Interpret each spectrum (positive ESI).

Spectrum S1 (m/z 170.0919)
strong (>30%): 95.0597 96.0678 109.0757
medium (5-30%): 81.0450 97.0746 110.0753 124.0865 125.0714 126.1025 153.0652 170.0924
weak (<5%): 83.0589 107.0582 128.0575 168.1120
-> Putatively 3-methylhistidine (C7H11N3O2, [M+H]+): Cn1cncc1CC(N)C(=O)O. Class: Organic acids and derivatives / Carboxylic acids and derivatives. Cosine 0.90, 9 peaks. Observed at 0.3 min.
Peaks:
81.0450 C4H5N2+ loss of C3H7NO2
95.0597 C5H7N2+ loss of C2H5NO2
109.0757 C6H9N2+ loss of CH3NO2
125.0714 C6H9N2O+ loss of CH3NO
126.1025 C6H12N3+ loss of CO2
153.0652 C7H9N2O2+ loss of NH3
170.0924 C7H12N3O2+ precursor

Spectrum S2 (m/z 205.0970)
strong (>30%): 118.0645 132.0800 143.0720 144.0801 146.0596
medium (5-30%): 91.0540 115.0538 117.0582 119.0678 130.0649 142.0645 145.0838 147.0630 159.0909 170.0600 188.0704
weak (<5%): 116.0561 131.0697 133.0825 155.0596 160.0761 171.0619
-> Tryptophan, C11H12N2O2, [M+H]+, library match (level 2). SMILES NC(Cc1c[nH]c2ccccc12)C(=O)O. (Organoheterocyclic compounds / Indoles and derivatives). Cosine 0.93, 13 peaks. Observed at 0.9 min.
Peaks:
91.0540 C7H7+
115.0538 C9H7+ loss of C2H6N2O2
118.0645 C8H8N+ loss of C3H5NO2
130.0649 C9H8N+ indolylmethyl (quinolinium)
132.0800 C9H10N+ loss of C2H3NO2
142.0645 C10H8N+ loss of CH5NO2
143.0720 C10H9N+•
144.0801 C10H10N+ loss of CH3NO2
146.0596 C9H8NO+ loss of C2H5NO
159.0909 C10H11N2+ tryptophan immonium
170.0600 C11H8NO+ loss of H2O + NH3
188.0704 C11H10NO2+ loss of NH3

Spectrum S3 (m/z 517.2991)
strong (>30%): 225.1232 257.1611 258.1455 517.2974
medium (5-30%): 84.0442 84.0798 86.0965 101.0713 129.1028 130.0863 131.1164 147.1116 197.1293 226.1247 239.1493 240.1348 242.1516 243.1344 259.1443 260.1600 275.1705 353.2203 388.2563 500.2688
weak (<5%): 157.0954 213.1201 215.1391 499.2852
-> Likely formula C22H40N6O8 ([M+H]+, ion C22H41N6O8+). Confidence 0.99. Observed at 0.6 min.
Peaks:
84.0442 C4H6NO+
84.0798 C5H10N+
86.0965 C5H12N+
101.0713 C4H9N2O+
129.1028 C6H13N2O+
130.0863 C6H12NO2+
147.1116 C6H15N2O2+
215.1391 C10H19N2O3+
225.1232 C11H17N2O3+
257.1611 C11H21N4O3+
259.1443 C15H19N2O2+
260.1600 C11H22N3O4+
275.1705 C11H23N4O4+
499.2852 C22H39N6O7+ loss of H2O
500.2688 C22H38N5O8+ loss of NH3
517.2974 C22H41N6O8+ precursor

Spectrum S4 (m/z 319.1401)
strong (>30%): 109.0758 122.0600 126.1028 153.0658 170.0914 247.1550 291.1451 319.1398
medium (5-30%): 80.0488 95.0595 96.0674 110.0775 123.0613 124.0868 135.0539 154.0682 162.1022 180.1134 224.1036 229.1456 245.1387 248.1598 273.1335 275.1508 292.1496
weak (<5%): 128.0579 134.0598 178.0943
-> Likely formula C15H18N4O4 ([M+H]+, ion C15H19N4O4+). Likely class: Carboxylic acids and derivatives. Confidence 0.92. Observed at 0.7 min.
Peaks:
80.0488 C5H6N+
95.0595 C5H7N2+
109.0758 C6H9N2+
122.0600 C7H8NO+
124.0868 C6H10N3+
126.1028 C6H12N3+
134.0598 C8H8NO+
135.0539 C7H7N2O+
153.0658 C7H9N2O2+
162.1022 C9H12N3+
170.0914 C7H12N3O2+
180.1134 C9H14N3O+
245.1387 C13H17N4O+ loss of C2H2O3
247.1550 C13H19N4O+ loss of C2O3
273.1335 C14H17N4O2+ loss of CH2O2
275.1508 C14H19N4O2+ loss of CO2
291.1451 C14H19N4O3+ loss of CO
319.1398 C15H19N4O4+ precursor
Ranked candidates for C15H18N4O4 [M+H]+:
Cn1cncc1CC(NC(=O)CCn1cccc1C=O)C(=O)O (in silico): 23%
something else: 77%

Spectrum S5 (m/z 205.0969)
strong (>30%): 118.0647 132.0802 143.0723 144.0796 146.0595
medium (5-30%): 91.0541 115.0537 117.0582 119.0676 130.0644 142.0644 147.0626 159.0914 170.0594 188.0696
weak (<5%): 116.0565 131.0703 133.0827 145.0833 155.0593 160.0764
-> Level 2: Tryptophan | C11H12N2O2 | [M+H]+ | NC(Cc1c[nH]c2ccccc12)C(=O)O. (Indoles and derivatives). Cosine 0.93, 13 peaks. Observed at 0.9 min.
Peaks:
91.0541 C7H7+
115.0537 C9H7+ loss of C2H6N2O2
118.0647 C8H8N+ loss of C3H5NO2
130.0644 C9H8N+ indolylmethyl (quinolinium)
132.0802 C9H10N+ loss of C2H3NO2
142.0644 C10H8N+ loss of CH5NO2
143.0723 C10H9N+•
144.0796 C10H10N+ loss of CH3NO2
146.0595 C9H8NO+ loss of C2H5NO
159.0914 C10H11N2+ tryptophan immonium
170.0594 C11H8NO+ loss of H2O + NH3
188.0696 C11H10NO2+ loss of NH3

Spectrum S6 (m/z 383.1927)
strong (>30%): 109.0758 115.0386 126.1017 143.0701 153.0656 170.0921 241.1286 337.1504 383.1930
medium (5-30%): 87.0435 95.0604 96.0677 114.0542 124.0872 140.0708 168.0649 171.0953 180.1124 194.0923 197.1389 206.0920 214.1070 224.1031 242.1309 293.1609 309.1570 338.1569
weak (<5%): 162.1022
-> Likely formula C17H26N4O6 ([M+H]+, ion C17H27N4O6+). Likely class: Peptidomimetics. Confidence 0.99. Observed at 1.3 min.
Peaks:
87.0435 C4H7O2+
95.0604 C5H7N2+
109.0758 C6H9N2+
114.0542 C5H8NO2+
115.0386 C5H7O3+
124.0872 C6H10N3+
126.1017 C6H12N3+
140.0708 C7H10NO2+
143.0701 C7H11O3+
153.0656 C7H9N2O2+
162.1022 C9H12N3+
168.0649 C8H10NO3+
170.0921 C7H12N3O2+
180.1124 C9H14N3O+
194.0923 C9H12N3O2+
197.1389 C9H17N4O+
206.0920 C10H12N3O2+
214.1070 C10H16NO4+
224.1031 C10H14N3O3+
241.1286 C10H17N4O3+
293.1609 C14H21N4O3+ loss of C3H6O3
337.1504 C15H21N4O5+ loss of C2H6O
383.1930 C17H27N4O6+ precursor
Ranked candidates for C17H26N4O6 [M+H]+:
CCOC(=O)CCCC(=O)NCCC(=O)NC(Cc1cncn1C)C(=O)O (in silico): 19%
something else: 81%

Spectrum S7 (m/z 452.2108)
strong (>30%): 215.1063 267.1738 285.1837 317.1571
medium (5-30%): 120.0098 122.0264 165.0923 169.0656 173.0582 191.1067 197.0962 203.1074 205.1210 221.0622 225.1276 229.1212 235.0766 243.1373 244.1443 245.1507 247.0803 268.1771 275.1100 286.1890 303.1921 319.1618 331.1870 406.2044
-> Likely formula C23H33NO6S ([M+H]+, ion C23H34NO6S+). Likely class: Prenol lipids. Confidence 0.92. Observed at 4.8 min.
Peaks:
122.0264 C3H8NO2S+
173.0582 C11H9O2+
191.1067 C12H15O2+
197.0962 C14H13O+
205.1210 C13H17O2+
215.1063 C14H15O2+
221.0622 C12H13O2S+
225.1276 C16H17O+
229.1212 C15H17O2+
243.1373 C16H19O2+
267.1738 C19H23O+
275.1100 C16H19O2S+
285.1837 C19H25O2+
317.1571 C19H25O2S+
406.2044 C22H32NO4S+ loss of CH2O2

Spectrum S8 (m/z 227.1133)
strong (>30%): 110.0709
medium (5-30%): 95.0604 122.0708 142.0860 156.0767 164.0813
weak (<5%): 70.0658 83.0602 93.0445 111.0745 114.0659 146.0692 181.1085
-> Neutral formula C9H14N4O3 ([M+H]+); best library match Carnosine, SMILES NCCC(O)=NC(Cc1cnc[nH]1)C(=O)O. Belongs to Organic acids and derivatives / Peptidomimetics. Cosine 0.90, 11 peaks. Observed at 0.2 min.
Peaks:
83.0602 C4H7N2+
93.0445 C5H5N2+
95.0604 C5H7N2+
110.0709 C5H8N3+ histidine immonium
122.0708 C6H8N3+
156.0767 C6H10N3O2+ loss of C3H5NO
164.0813 C8H10N3O+ loss of CH5NO2
181.1085 C8H13N4O+ loss of CH2O2

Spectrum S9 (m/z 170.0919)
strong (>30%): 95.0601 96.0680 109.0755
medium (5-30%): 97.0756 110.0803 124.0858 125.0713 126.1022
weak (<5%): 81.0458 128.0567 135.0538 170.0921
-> Neutral formula C7H11N3O2 ([M+H]+); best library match 3-methylhistidine, SMILES Cn1cncc1CC(N)C(=O)O. (Carboxylic acids and derivatives). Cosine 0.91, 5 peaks. Observed at 0.3 min.
Peaks:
95.0601 C5H7N2+ loss of C2H5NO2
97.0756 C5H9N2+ loss of C2H3NO2
109.0755 C6H9N2+ loss of CH3NO2
126.1022 C6H12N3+ loss of CO2
170.0921 C7H12N3O2+ precursor

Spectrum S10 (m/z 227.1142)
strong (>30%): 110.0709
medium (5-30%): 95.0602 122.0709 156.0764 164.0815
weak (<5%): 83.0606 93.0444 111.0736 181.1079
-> Putatively Carnosine (C9H14N4O3, [M+H]+): NCCC(O)=NC(Cc1cnc[nH]1)C(=O)O. Belongs to Organic acids and derivatives > Peptidomimetics. Observed at 0.2 min.
Peaks:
83.0606 C4H7N2+
93.0444 C5H5N2+
95.0602 C5H7N2+
110.0709 C5H8N3+ histidine immonium
122.0709 C6H8N3+
156.0764 C6H10N3O2+ loss of C3H5NO
164.0815 C8H10N3O+ loss of CH5NO2
181.1079 C8H13N4O+ loss of CH2O2

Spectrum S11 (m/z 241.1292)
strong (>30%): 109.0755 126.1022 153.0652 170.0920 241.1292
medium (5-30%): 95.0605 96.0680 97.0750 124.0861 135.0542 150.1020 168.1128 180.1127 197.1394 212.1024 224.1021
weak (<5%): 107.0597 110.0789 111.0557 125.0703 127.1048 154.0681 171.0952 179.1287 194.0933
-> Neutral formula C10H16N4O3 ([M+H]+); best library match Anserine, SMILES Cn1cncc1CC(N=C(O)CCN)C(=O)O. Class: Organic acids and derivatives > Peptidomimetics. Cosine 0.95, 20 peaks. Observed at 0.2 min.
Peaks:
95.0605 C5H7N2+
97.0750 C5H9N2+
107.0597 C6H7N2+
109.0755 C6H9N2+
111.0557 C5H7N2O+
124.0861 C6H10N3+
126.1022 C6H12N3+
135.0542 C7H7N2O+
150.1020 C8H12N3+ loss of C2H5NO3
153.0652 C7H9N2O2+ loss of C3H8N2O
168.1128 C8H14N3O+ loss of C2H3NO2
170.0920 C7H12N3O2+ loss of C3H5NO
179.1287 C9H15N4+ loss of CH2O3
180.1127 C9H14N3O+ loss of CH3NO2
197.1394 C9H17N4O+ loss of CO2
212.1024 C9H14N3O3+ loss of CH3N
224.1021 C10H14N3O3+ loss of NH3
241.1292 C10H17N4O3+ precursor

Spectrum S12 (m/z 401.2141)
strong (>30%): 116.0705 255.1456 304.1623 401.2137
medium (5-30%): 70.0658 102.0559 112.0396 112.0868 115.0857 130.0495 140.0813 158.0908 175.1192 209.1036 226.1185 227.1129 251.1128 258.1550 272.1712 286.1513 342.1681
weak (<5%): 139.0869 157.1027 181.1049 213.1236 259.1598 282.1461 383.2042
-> Likely formula C16H28N6O6 ([M+H]+, ion C16H29N6O6+). Likely class: Polypeptides. Confidence 0.97. Observed at 0.4 min.
Peaks:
70.0658 C4H8N+
112.0396 C5H6NO2+
112.0868 C5H10N3+
115.0857 C5H11N2O+
116.0705 C5H10NO2+
130.0495 C5H8NO3+
139.0869 C7H11N2O+
140.0813 C6H10N3O+
175.1192 C6H15N4O2+
209.1036 C9H13N4O2+
213.1236 C10H17N2O3+
226.1185 C10H16N3O3+
227.1129 C9H15N4O3+
251.1128 C11H15N4O3+
258.1550 C10H20N5O3+
272.1712 C11H22N5O3+
383.2042 C16H27N6O5+ loss of H2O
401.2137 C16H29N6O6+ precursor

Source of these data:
Source given for the study: food metagenome
MS platform: maXis
Preparation in this study: Ethanol extraction (FoodOmics protocol); C18 reversed-phase UHPLC; Bruker maXis Impact qTOF, positive polarity, MS and MS/MS.
Method: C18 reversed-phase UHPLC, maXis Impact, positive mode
Extract: ethanol
Material: turkey
Data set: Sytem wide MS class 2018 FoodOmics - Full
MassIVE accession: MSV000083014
